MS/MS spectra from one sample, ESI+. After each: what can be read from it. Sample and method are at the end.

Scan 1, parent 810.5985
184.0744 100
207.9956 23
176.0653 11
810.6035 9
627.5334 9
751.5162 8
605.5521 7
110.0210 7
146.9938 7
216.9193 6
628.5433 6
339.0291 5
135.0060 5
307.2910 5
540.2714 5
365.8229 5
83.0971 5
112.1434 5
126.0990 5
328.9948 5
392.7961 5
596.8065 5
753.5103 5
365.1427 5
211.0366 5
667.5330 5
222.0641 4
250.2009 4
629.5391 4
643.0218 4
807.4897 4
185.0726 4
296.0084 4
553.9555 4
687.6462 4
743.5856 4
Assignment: PC 38:4, C46H84NO8P, [M+H]+; phosphatidylcholine by its class-specific fragments. Retention time: 10.2 min.
Fragment ions: 211.0366 = C6H12O6P+; 250.2009 = C12H28NO4+; 605.5521 = C39H73O4+; 627.5334 = C41H71O4+; 667.5330 = C43H71O5+; 810.6035 = C46H85NO8P+ precursor

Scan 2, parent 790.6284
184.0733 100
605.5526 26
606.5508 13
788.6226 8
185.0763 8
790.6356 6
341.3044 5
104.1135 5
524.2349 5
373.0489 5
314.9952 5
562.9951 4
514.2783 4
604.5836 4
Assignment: Composition C44H89NO8P+; not identified further. Class: Glycerophospholipids. Retention time: 7.3 min.
Fragment ions: 341.3044 = C21H41O3+; 604.5836 = C43H74N+; 605.5526 = C39H73O4+; 790.6356 = C44H89NO8P+ precursor

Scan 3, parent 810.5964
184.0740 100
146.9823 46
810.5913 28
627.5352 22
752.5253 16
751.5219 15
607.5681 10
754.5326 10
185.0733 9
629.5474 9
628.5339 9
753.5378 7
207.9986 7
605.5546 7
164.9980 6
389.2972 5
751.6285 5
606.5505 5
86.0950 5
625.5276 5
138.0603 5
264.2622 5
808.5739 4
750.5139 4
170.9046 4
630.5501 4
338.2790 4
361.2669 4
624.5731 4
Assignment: Composition C44H86NNaO8P+; not identified further. Class: Glycerophospholipids. Retention time: 8.9 min.
Fragment ions: 146.9823 = C2H5NaO4P+; 207.9986 = C3H8NNaO6P+; 607.5681 = C39H75O4+; 751.5219 = C41H77NaO8P+; 753.5378 = C41H79NaO8P+; 754.5326 = C40H78NNaO8P+; 810.5913 = C44H86NNaO8P+ precursor

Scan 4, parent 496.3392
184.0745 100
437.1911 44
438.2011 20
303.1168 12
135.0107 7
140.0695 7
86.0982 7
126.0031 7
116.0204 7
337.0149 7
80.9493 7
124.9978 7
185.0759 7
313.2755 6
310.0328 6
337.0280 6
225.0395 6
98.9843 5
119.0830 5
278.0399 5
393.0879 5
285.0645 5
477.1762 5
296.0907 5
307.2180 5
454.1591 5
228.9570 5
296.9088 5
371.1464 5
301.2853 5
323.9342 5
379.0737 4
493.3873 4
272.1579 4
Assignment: Composition C24H51NO7P+; not identified further. Class: Glycerophospholipids. Retention time: 6.7 min.
Fragment ions: 98.9843 = H4O4P+; 140.0695 = C7H10NO2+; 313.2755 = C19H37O3+

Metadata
Organism or sample type: Homo sapiens
Mass spectrometer: maXis
Material: mouth rinse
Method: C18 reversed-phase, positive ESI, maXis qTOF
Title: Cross Sectional CF Sputum Samples
Tags: cystic fibrosis, sputum
Accession: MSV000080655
